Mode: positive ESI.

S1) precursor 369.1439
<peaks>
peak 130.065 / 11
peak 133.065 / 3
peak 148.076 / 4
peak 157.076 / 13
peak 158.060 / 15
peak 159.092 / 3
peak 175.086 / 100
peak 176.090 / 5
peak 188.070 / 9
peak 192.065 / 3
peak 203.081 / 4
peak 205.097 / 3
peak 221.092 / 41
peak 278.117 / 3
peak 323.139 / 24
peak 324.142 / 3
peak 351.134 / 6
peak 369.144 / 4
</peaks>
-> Likely formula C20H20N2O5 ([M+H]+, ion C20H21N2O5+). Class: Carboxylic acids and derivatives. Estimated probability 0.94. It comes off at 3.9 min.
Annotated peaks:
130.065 = C9H8N+
148.076 = C9H10NO+
157.076 = C10H9N2+
158.060 = C10H8NO+
175.086 = C10H11N2O+
188.070 = C11H10NO2+
203.081 = C11H11N2O2+
221.092 = C11H13N2O3+
323.139 = C19H19N2O3+ loss of CH2O2
351.134 = C20H19N2O4+ loss of H2O
369.144 = precursor

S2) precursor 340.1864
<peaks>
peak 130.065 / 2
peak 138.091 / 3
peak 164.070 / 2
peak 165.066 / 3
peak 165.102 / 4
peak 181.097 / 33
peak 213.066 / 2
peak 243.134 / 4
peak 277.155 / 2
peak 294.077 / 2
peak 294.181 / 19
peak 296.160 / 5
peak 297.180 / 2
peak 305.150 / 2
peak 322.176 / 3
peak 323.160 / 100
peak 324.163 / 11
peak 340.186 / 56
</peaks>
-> Likely formula C16H25N3O5 ([M+H]+, ion C16H26N3O5+). Estimated probability 0.72. It comes off at 3.6 min.
Annotated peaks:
165.102 = C9H13N2O+
181.097 = C9H13N2O2+
243.134 = C11H19N2O4+ loss of C5H7NO
294.181 = C15H24N3O3+ loss of CH2O2
296.160 = C14H22N3O4+ loss of C2H4O
323.160 = C16H23N2O5+ loss of NH3
340.186 = precursor

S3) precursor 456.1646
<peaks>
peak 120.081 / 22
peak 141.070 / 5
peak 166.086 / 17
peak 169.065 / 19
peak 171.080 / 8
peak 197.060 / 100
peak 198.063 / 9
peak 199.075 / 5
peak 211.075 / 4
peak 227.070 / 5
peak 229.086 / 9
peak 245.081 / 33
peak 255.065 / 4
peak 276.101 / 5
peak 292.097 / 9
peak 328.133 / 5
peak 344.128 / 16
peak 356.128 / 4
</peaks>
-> Likely formula C24H25NO8 ([M+H]+, ion C24H26NO8+). Class: Carboxylic acids and derivatives. Estimated probability 0.95. It comes off at 3.9 min.
Annotated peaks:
120.081 = C8H10N+
141.070 = C11H9+
166.086 = C9H12NO2+
169.065 = C12H9O+
171.080 = C12H11O+
197.060 = C13H9O2+
199.075 = C13H11O2+
227.070 = C14H11O3+
229.086 = C14H13O3+
245.081 = C14H13O4+
255.065 = C15H11O4+
276.101 = C18H14NO2+
292.097 = C18H14NO3+
328.133 = C22H18NO2+
344.128 = C22H18NO3+

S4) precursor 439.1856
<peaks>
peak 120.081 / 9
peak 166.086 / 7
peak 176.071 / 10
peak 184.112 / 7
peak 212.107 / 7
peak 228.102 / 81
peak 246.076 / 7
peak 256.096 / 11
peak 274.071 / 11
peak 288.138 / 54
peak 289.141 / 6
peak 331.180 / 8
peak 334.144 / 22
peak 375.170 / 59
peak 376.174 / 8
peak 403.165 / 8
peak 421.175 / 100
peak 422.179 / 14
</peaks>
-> Ion formula probably C24H27N2O6+. Estimated probability 0.81. It comes off at 4.1 min.
Annotated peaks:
120.081 = C8H10N+
166.086 = C9H12NO2+
176.071 = C10H10NO2+
184.112 = C13H14N+
212.107 = C14H14NO+
228.102 = C14H14NO2+
246.076 = C13H12NO4+
256.096 = C15H14NO3+
274.071 = C14H12NO5+
288.138 = C20H18NO+
331.180 = C22H23N2O+
334.144 = C21H20NO3+
375.170 = C23H23N2O3+ loss of CH2O2 + H2O
403.165 = C24H23N2O4+ loss of 2 H2O
421.175 = C24H25N2O5+ loss of H2O

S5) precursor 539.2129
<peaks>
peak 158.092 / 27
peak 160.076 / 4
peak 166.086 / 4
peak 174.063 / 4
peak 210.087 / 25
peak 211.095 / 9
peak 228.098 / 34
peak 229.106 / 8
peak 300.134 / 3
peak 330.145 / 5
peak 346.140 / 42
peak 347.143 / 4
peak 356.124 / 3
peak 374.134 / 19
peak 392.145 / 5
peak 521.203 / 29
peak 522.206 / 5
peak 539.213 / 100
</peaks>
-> Likely formula C27H30N4O8 ([M+H]+, ion C27H31N4O8+). Class: Carboxylic acids and derivatives. Estimated probability 0.96. It comes off at 4.2 min.
Annotated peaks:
158.092 = C6H12N3O2+
160.076 = C10H10NO+
166.086 = C9H12NO2+
210.087 = C9H12N3O3+
211.095 = C9H13N3O3+•
228.098 = C9H14N3O4+
300.134 = C16H18N3O3+
330.145 = C17H20N3O4+
346.140 = C17H20N3O5+
356.124 = C18H18N3O5+
374.134 = C18H20N3O6+
392.145 = C18H22N3O7+
521.203 = C27H29N4O7+ loss of H2O
539.213 = precursor

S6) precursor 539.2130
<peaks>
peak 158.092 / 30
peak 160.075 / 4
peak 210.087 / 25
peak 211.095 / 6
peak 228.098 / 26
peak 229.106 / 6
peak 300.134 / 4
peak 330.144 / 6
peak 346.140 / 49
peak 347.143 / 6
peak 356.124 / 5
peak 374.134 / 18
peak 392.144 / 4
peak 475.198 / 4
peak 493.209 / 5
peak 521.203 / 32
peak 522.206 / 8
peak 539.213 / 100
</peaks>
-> Likely formula C27H30N4O8 ([M+H]+, ion C27H31N4O8+). Class: Carboxylic acids and derivatives. Estimated probability 0.96. It comes off at 3.6 min.
Annotated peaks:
158.092 = C6H12N3O2+
160.075 = C10H10NO+
210.087 = C9H12N3O3+
211.095 = C9H13N3O3+•
228.098 = C9H14N3O4+
300.134 = C16H18N3O3+
330.144 = C17H20N3O4+
346.140 = C17H20N3O5+
356.124 = C18H18N3O5+
374.134 = C18H20N3O6+
392.144 = C18H22N3O7+
475.198 = C26H27N4O5+ loss of CH2O2 + H2O
493.209 = C26H29N4O6+ loss of CH2O2
521.203 = C27H29N4O7+ loss of H2O
539.213 = precursor

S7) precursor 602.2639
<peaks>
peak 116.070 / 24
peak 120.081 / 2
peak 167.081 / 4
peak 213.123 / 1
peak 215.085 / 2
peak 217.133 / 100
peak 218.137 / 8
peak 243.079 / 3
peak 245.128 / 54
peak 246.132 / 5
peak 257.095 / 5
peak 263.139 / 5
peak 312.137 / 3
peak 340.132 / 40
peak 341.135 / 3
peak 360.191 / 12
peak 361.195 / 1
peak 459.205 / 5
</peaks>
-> Likely formula C29H39N5O7S ([M+H]+, ion C29H40N5O7S+). Estimated probability 0.99. It comes off at 3.8 min.
Possible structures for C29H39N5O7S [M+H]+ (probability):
CSCCC(NC(=O)C1CCC(=O)N1)C(=O)N1CCCC1C(=O)NC(Cc1ccccc1)C(=O)N1CCCC1C(=O)O (in silico) (22%)
other (78%)
Annotated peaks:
116.070 = C5H10NO2+
217.133 = C13H17N2O+
245.128 = C14H17N2O2+
263.139 = C14H19N2O3+
340.132 = C15H22N3O4S+
459.205 = C23H31N4O4S+

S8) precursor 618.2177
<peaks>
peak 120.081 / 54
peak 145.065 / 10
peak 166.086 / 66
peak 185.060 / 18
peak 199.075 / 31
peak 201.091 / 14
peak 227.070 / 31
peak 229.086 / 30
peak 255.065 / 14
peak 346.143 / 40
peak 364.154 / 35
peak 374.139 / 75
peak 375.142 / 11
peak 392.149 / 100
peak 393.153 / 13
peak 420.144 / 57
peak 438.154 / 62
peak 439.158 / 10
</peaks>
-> Likely formula C30H35NO13 ([M+H]+, ion C30H36NO13+). Estimated probability 0.92. It comes off at 3.9 min.
Annotated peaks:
120.081 = C8H10N+
145.065 = C10H9O+
166.086 = C9H12NO2+
185.060 = C12H9O2+
199.075 = C13H11O2+
201.091 = C13H13O2+
227.070 = C14H11O3+
229.086 = C14H13O3+
255.065 = C15H11O4+
346.143 = C22H20NO3+
364.154 = C22H22NO4+
374.139 = C23H20NO4+
392.149 = C23H22NO5+
420.144 = C24H22NO6+
438.154 = C24H24NO7+

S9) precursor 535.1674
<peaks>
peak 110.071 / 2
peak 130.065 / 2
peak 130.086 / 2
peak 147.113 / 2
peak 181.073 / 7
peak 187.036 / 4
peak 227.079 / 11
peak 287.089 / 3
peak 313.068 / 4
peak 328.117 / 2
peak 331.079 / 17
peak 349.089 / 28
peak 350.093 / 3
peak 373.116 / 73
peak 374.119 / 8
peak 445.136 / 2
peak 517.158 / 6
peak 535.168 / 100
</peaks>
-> Likely formula C26H28N2O9 ([M+Na]+, ion C26H28N2NaO9+). Another ion of the same compound would help confirm this. Estimated probability 0.91. It comes off at 3.8 min.
Annotated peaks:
181.073 = C10H10N2Na+
187.036 = C9H8NaO3+
227.079 = C11H12N2NaO2+
349.089 = C15H18NaO8+
373.116 = C20H18N2NaO4+
517.158 = C26H26N2NaO8+ loss of H2O
535.168 = precursor

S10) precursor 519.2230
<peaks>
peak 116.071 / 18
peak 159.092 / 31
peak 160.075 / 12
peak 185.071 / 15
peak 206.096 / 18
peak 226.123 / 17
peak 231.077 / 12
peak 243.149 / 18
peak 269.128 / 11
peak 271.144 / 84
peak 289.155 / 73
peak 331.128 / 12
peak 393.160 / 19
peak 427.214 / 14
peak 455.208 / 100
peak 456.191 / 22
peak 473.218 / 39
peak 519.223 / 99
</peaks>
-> Likely formula C28H30N4O6 ([M+H]+, ion C28H31N4O6+). Class: Carboxylic acids and derivatives. Estimated probability 0.97. It comes off at 3.7 min.
Possible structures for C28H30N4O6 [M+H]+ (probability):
O=C(CCCCC(=O)NC(Cc1c[nH]c2ccccc12)C(=O)O)NC(Cc1c[nH]c2ccccc12)C(=O)O (in silico) (19%)
other (81%)
Annotated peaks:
116.071 = C5H10NO2+
159.092 = C10H11N2+
160.075 = C10H10NO+
185.071 = C11H9N2O+
206.096 = C15H12N+
226.123 = C15H16NO+
231.077 = C12H11N2O3+
243.149 = C15H19N2O+
269.128 = C16H17N2O2+
271.144 = C16H19N2O2+
289.155 = C16H21N2O3+
331.128 = C17H19N2O5+
393.160 = C26H21N2O2+
427.214 = C26H27N4O2+ loss of C2H4O4
455.208 = C27H27N4O3+ loss of CH2O2 + H2O
456.191 = C27H26N3O4+ loss of CH5NO2
473.218 = C27H29N4O4+ loss of CH2O2
519.223 = precursor

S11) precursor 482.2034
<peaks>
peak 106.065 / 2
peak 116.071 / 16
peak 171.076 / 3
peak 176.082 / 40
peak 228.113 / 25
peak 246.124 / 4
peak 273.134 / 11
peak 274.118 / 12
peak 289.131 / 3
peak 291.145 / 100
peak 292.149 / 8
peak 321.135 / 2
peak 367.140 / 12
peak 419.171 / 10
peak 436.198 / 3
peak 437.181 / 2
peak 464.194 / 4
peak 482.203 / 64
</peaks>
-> Likely formula C24H27N5O6 ([M+H]+, ion C24H28N5O6+). Class: Carboxylic acids and derivatives. Estimated probability 0.97. It comes off at 3.5 min.
Annotated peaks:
116.071 = C5H10NO2+
176.082 = C9H10N3O+
228.113 = C13H14N3O+
246.124 = C13H16N3O2+
274.118 = C14H16N3O3+
291.145 = C14H19N4O3+
367.140 = C19H19N4O4+
419.171 = C23H23N4O4+ loss of CH5NO2
482.203 = precursor

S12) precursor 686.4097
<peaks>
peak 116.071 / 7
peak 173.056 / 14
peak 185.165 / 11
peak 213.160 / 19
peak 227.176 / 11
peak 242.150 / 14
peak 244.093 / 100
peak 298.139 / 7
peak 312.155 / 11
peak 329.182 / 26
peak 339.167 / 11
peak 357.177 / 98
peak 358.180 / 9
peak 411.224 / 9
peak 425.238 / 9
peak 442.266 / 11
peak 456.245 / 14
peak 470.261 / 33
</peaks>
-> Likely formula C31H55N7O10 ([M+H]+, ion C31H56N7O10+). Estimated probability 0.92. It comes off at 3.4 min.
Annotated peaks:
116.071 = C5H10NO2+
173.056 = C6H9N2O4+
185.165 = C10H21N2O+
213.160 = C11H21N2O2+
227.176 = C12H23N2O2+
242.150 = C11H20N3O3+
244.093 = C9H14N3O5+
298.139 = C13H20N3O5+
339.167 = C15H23N4O5+
456.245 = C20H34N5O7+
470.261 = C21H36N5O7+

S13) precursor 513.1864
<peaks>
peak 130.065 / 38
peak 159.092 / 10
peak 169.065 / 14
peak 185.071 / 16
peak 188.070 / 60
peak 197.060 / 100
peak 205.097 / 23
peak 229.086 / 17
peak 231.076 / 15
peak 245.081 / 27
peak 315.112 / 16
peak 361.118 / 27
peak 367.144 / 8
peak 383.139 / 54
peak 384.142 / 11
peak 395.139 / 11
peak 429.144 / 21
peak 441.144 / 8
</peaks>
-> Likely formula C26H28N2O9 ([M+H]+, ion C26H29N2O9+). Class: Carboxylic acids and derivatives. Estimated probability 0.98. It comes off at 3.9 min.
Annotated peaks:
130.065 = C9H8N+
159.092 = C10H11N2+
169.065 = C12H9O+
185.071 = C11H9N2O+
188.070 = C11H10NO2+
197.060 = C13H9O2+
205.097 = C11H13N2O2+
229.086 = C14H13O3+
231.076 = C12H11N2O3+
245.081 = C14H13O4+
315.112 = C20H15N2O2+
361.118 = C21H17N2O4+
367.144 = C24H19N2O2+
383.139 = C24H19N2O3+
395.139 = C25H19N2O3+
429.144 = C25H21N2O5+ loss of CH8O4
441.144 = C26H21N2O5+ loss of H8O4

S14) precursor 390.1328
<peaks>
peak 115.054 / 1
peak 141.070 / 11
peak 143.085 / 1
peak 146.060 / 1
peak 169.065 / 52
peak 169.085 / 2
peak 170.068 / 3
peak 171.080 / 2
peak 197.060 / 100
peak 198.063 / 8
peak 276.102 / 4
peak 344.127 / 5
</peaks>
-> Ion formula C23H20NO5+; adduct and structure open. Estimated probability 0.98. It comes off at 3.8 min.
Annotated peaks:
141.070 = C11H9+
169.065 = C12H9O+
197.060 = C13H9O2+
344.127 = C22H18NO3+ loss of CH2O2

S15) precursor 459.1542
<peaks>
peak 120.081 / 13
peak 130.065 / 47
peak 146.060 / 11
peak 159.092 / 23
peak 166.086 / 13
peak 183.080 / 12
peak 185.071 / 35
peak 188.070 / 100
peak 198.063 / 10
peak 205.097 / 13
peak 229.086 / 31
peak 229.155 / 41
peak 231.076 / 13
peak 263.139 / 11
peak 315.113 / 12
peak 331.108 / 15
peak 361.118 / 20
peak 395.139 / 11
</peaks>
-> Likely formula C26H22N2O6 ([M+H]+, ion C26H23N2O6+). Estimated probability 0.92. It comes off at 3.7 min.
Annotated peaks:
120.081 = C8H10N+
130.065 = C9H8N+
146.060 = C9H8NO+
159.092 = C10H11N2+
166.086 = C9H12NO2+
183.080 = C13H11O+
185.071 = C11H9N2O+
188.070 = C11H10NO2+
198.063 = C8H10N2O4+•
205.097 = C11H13N2O2+
229.086 = C14H13O3+
231.076 = C12H11N2O3+
315.113 = C20H15N2O2+
331.108 = C20H15N2O3+
361.118 = C21H17N2O4+ loss of C5H6O2
395.139 = C25H19N2O3+ loss of CH2O2 + H2O

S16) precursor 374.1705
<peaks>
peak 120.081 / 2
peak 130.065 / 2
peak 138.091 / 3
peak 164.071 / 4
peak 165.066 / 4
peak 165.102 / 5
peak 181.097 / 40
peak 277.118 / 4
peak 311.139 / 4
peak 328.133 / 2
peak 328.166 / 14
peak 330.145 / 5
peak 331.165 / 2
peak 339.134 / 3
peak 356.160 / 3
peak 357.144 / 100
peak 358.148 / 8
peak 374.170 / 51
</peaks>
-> Ion formula C19H24N3O5+; adduct and structure open. Estimated probability 0.98. It comes off at 3.7 min.
Annotated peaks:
165.102 = C9H13N2O+
181.097 = C9H13N2O2+
328.166 = C18H22N3O3+ loss of CH2O2
330.145 = C17H20N3O4+ loss of C2H4O
357.144 = C19H21N2O5+ loss of NH3
374.170 = precursor

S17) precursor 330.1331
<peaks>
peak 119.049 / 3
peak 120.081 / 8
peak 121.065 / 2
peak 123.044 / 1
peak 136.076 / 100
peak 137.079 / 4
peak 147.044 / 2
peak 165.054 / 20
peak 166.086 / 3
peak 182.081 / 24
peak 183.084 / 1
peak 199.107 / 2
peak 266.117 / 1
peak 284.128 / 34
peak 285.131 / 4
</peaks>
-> Likely formula C18H19NO5 ([M+H]+, ion C18H20NO5+). Class: Carboxylic acids and derivatives. Estimated probability 0.95. It comes off at 3.7 min.
Possible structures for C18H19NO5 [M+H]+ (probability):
O=C(CCc1ccc(O)cc1)NC(Cc1ccc(O)cc1)C(=O)O (in silico) (15%)
other (85%)
Annotated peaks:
120.081 = C8H10N+
136.076 = C8H10NO+
165.054 = C9H9O3+
182.081 = C9H12NO3+
284.128 = C17H18NO3+ loss of CH2O2

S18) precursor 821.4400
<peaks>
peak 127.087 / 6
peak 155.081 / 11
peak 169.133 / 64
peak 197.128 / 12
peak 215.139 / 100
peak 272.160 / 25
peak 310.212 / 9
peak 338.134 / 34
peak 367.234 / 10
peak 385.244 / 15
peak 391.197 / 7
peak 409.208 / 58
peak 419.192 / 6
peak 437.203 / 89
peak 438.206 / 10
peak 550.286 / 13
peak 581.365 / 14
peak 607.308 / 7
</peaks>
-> Likely formula C38H60N8O12 ([M+H]+, ion C38H61N8O12+). Class: Polypeptides. Estimated probability 0.93. It comes off at 3.5 min.
Possible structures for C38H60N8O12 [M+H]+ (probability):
CC(C)CC(NC(=O)C(NC(=O)C1CCCN1C(=O)C(CCC(=O)O)NC(=O)C1CCC(=O)N1)C(C)C)C(=O)NCC(=O)N1CCCC1C(=O)NC(C(=O)O)C(C)C (in silico) (20%)
other (80%)
Annotated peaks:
127.087 = C6H11N2O+
155.081 = C7H11N2O2+
169.133 = C9H17N2O+
197.128 = C10H17N2O2+
215.139 = C10H19N2O3+
272.160 = C12H22N3O4+
310.212 = C16H28N3O3+

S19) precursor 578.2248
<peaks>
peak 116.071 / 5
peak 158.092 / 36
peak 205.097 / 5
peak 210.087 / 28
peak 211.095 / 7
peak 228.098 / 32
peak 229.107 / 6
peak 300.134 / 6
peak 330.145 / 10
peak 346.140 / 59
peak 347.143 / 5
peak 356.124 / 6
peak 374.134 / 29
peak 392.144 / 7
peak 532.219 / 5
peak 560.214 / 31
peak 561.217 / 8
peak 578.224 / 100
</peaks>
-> Likely formula C29H31N5O8 ([M+H]+, ion C29H32N5O8+). Class: Carboxylic acids and derivatives. Estimated probability 0.97. It comes off at 3.6 min.
Annotated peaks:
116.071 = C5H10NO2+
158.092 = C6H12N3O2+
205.097 = C11H13N2O2+
210.087 = C9H12N3O3+
228.098 = C9H14N3O4+
229.107 = C11H17O5+
300.134 = C16H18N3O3+
330.145 = C17H20N3O4+
346.140 = C17H20N3O5+
356.124 = C18H18N3O5+
374.134 = C18H20N3O6+
392.144 = C18H22N3O7+
532.219 = C28H30N5O6+ loss of CH2O2
560.214 = C29H30N5O7+ loss of H2O
578.224 = precursor

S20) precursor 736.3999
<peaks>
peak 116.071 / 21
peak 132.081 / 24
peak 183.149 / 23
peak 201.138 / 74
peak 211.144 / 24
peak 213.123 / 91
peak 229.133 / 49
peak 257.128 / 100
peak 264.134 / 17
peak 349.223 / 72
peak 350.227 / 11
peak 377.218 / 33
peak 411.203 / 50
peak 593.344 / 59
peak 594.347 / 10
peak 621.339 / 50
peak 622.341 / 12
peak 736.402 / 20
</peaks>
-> Likely formula C38H53N7O8 ([M+H]+, ion C38H54N7O8+). Estimated probability 0.93. It comes off at 3.7 min.
Annotated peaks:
116.071 = C5H10NO2+
132.081 = C9H10N+
183.149 = C10H19N2O+
201.138 = C13H17N2+
211.144 = C11H19N2O2+
213.123 = C10H17N2O3+
229.133 = C14H17N2O+
257.128 = C15H17N2O2+
264.134 = C13H18N3O3+
593.344 = C32H45N6O5+
736.402 = precursor

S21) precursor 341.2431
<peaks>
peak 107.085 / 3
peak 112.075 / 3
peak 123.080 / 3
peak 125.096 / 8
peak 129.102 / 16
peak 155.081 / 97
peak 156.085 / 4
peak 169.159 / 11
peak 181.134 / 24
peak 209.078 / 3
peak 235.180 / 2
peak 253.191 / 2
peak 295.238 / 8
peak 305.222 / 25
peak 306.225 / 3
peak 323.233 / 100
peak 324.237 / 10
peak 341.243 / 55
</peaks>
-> Likely formula C18H32N2O4 ([M+H]+, ion C18H33N2O4+). Estimated probability 0.85. It comes off at 4.0 min.
Annotated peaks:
125.096 = C8H13O+
129.102 = C6H13N2O+
155.081 = C7H11N2O2+
169.159 = C11H21O+
181.134 = C10H17N2O+
295.238 = C17H31N2O2+ loss of CH2O2
305.222 = C18H29N2O2+ loss of 2 H2O
323.233 = C18H31N2O3+ loss of H2O
341.243 = precursor

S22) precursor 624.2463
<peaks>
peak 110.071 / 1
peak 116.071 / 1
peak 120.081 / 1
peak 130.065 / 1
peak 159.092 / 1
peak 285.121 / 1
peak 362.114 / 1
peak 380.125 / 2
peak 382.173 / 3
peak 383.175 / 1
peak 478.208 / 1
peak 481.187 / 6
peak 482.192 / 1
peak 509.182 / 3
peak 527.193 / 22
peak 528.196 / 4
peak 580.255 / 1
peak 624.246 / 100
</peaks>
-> Likely formula C29H39N5O7S ([M+Na]+, ion C29H39N5NaO7S+). Estimated probability 0.99. It comes off at 3.8 min.
Annotated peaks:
116.071 = C5H10NO2+
624.246 = precursor

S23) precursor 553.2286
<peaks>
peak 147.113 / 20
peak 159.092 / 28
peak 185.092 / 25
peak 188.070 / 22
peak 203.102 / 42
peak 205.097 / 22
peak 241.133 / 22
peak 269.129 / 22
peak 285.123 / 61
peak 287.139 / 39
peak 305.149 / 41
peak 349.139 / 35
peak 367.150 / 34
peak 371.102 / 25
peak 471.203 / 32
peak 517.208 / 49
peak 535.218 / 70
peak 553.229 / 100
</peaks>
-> Likely formula C28H32N4O8 ([M+H]+, ion C28H33N4O8+). Estimated probability 0.95. It comes off at 3.5 min.
Annotated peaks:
147.113 = C6H15N2O2+
159.092 = C10H11N2+
185.092 = C8H13N2O3+
188.070 = C11H10NO2+
203.102 = C8H15N2O4+
205.097 = C11H13N2O2+
241.133 = C15H17N2O+
269.129 = C16H17N2O2+
285.123 = C16H17N2O3+
287.139 = C16H19N2O3+
305.149 = C16H21N2O4+
349.139 = C17H21N2O6+
367.150 = C17H23N2O7+
517.208 = C28H29N4O6+ loss of 2 H2O
535.218 = C28H31N4O7+ loss of H2O
553.229 = precursor

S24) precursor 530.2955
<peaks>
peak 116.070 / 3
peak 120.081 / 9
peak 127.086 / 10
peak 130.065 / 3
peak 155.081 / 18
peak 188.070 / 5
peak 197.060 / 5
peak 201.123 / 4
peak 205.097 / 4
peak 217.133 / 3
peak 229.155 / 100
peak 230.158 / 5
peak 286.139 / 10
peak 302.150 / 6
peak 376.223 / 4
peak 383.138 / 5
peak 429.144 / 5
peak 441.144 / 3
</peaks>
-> Likely formula C27H39N5O6 ([M+H]+, ion C27H40N5O6+). Class: Polypeptides. Estimated probability 0.95. It comes off at 3.4 min.
Possible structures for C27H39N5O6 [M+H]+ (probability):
CCC(C)C(NC(=O)C1CCCN1C(=O)C(Cc1ccccc1)NC(=O)C1CCCN1C(=O)CN)C(=O)O (45%)
CC(C)CC(NC(=O)C1CCCN1C(=O)C(Cc1ccccc1)NC(=O)C1CCCN1C(=O)CN)C(=O)O (14%)
other (41%)
Annotated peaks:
120.081 = C8H10N+
127.086 = C6H11N2O+
155.081 = C7H11N2O2+
188.070 = C11H10NO2+
197.060 = C13H9O2+
229.155 = C11H21N2O3+
286.139 = C12H20N3O5+
302.150 = C16H20N3O3+

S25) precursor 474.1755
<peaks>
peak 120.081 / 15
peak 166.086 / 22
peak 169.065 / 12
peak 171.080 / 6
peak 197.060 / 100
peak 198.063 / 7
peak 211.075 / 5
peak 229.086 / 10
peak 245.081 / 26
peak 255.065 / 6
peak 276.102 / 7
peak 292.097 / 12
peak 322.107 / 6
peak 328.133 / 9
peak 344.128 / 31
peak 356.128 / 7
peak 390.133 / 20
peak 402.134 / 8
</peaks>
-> Likely formula C24H27NO9 ([M+H]+, ion C24H28NO9+). Estimated probability 0.94. It comes off at 3.7 min.
Annotated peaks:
120.081 = C8H10N+
166.086 = C9H12NO2+
169.065 = C12H9O+
171.080 = C12H11O+
197.060 = C13H9O2+
211.075 = C14H11O2+
229.086 = C14H13O3+
245.081 = C14H13O4+
255.065 = C15H11O4+
276.102 = C18H14NO2+
292.097 = C18H14NO3+
322.107 = C19H16NO4+
328.133 = C22H18NO2+
344.128 = C22H18NO3+
356.128 = C23H18NO3+
390.133 = C23H20NO5+ loss of CH8O4
402.134 = C24H20NO5+ loss of H8O4

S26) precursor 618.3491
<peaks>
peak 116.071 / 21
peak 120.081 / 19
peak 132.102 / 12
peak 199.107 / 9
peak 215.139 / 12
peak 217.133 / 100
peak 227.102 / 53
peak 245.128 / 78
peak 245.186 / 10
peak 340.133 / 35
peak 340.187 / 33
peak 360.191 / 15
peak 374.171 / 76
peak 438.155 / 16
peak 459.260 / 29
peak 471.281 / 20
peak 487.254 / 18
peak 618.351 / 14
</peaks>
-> Likely formula C31H47N5O8 ([M+H]+, ion C31H48N5O8+). Class: Polypeptides. Estimated probability 0.99. It comes off at 3.8 min.
Annotated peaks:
116.071 = C5H10NO2+
120.081 = C8H10N+
132.102 = C6H14NO2+
199.107 = C9H15N2O3+
215.139 = C10H19N2O3+
217.133 = C13H17N2O+
227.102 = C10H15N2O4+
245.128 = C14H17N2O2+
245.186 = C12H25N2O3+
340.187 = C16H26N3O5+
360.191 = C19H26N3O4+
374.171 = C19H24N3O5+
459.260 = C24H35N4O5+
471.281 = C22H39N4O7+
487.254 = C25H35N4O6+
618.351 = precursor

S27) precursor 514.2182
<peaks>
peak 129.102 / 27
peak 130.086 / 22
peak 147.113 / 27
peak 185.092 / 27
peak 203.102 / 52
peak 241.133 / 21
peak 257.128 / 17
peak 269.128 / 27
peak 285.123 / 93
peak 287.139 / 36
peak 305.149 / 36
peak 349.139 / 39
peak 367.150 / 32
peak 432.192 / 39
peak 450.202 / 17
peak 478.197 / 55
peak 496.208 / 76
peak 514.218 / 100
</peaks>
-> Likely formula C26H31N3O8 ([M+H]+, ion C26H32N3O8+). Class: Carboxylic acids and derivatives. Estimated probability 0.92. It comes off at 3.5 min.
Annotated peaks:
129.102 = C6H13N2O+
130.086 = C6H12NO2+
147.113 = C6H15N2O2+
185.092 = C8H13N2O3+
203.102 = C8H15N2O4+
241.133 = C15H17N2O+
257.128 = C15H17N2O2+
269.128 = C16H17N2O2+
285.123 = C16H17N2O3+
287.139 = C16H19N2O3+
305.149 = C16H21N2O4+
349.139 = C17H21N2O6+
367.150 = C17H23N2O7+
432.192 = C25H26N3O4+ loss of CH6O4
450.202 = C25H28N3O5+ loss of CH2O2 + H2O
478.197 = C26H28N3O6+ loss of 2 H2O
496.208 = C26H30N3O7+ loss of H2O
514.218 = precursor

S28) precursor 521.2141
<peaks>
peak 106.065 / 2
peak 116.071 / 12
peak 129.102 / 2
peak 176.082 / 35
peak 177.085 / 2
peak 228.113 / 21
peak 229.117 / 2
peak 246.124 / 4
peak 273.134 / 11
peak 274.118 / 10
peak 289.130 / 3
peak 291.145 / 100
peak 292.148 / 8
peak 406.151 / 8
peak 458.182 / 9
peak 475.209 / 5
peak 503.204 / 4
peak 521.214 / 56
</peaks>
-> Likely formula C26H28N6O6 ([M+H]+, ion C26H29N6O6+). Estimated probability 0.99. It comes off at 3.5 min.
Annotated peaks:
116.071 = C5H10NO2+
176.082 = C9H10N3O+
228.113 = C13H14N3O+
246.124 = C13H16N3O2+
274.118 = C14H16N3O3+
291.145 = C14H19N4O3+
406.151 = C21H20N5O4+
458.182 = C25H24N5O4+ loss of CH5NO2
475.209 = C25H27N6O4+ loss of CH2O2
521.214 = precursor

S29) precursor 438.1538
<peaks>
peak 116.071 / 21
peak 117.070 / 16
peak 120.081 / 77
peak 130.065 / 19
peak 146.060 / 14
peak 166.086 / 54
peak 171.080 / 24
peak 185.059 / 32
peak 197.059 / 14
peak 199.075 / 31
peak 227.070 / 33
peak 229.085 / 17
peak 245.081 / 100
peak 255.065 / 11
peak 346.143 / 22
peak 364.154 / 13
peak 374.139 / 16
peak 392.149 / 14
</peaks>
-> Likely formula C24H23NO7 ([M+H]+, ion C24H24NO7+). Class: Carboxylic acids and derivatives. Estimated probability 0.92. It comes off at 3.9 min.
Annotated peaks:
116.071 = C5H10NO2+
117.070 = C9H9+
120.081 = C8H10N+
130.065 = C9H8N+
146.060 = C9H8NO+
166.086 = C9H12NO2+
171.080 = C12H11O+
185.059 = C12H9O2+
197.059 = C13H9O2+
199.075 = C13H11O2+
227.070 = C14H11O3+
229.085 = C14H13O3+
245.081 = C14H13O4+
255.065 = C15H11O4+
346.143 = C22H20NO3+ loss of C2H4O4
364.154 = C22H22NO4+ loss of C2H2O3
374.139 = C23H20NO4+ loss of CH2O2 + H2O
392.149 = C23H22NO5+ loss of CH2O2

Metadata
Organism or sample type: Streptomyces sp.
Mass spectrometer: Q Exactive
Preparation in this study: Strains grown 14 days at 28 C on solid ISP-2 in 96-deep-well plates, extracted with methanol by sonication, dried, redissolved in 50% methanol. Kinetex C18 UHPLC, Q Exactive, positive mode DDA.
Sample metadata: material: culture extract; extract: methanol; method: C18 reversed phase, positive mode DDA, Q Exactive; time: 14 days; medium: ISP-2 agar
Project: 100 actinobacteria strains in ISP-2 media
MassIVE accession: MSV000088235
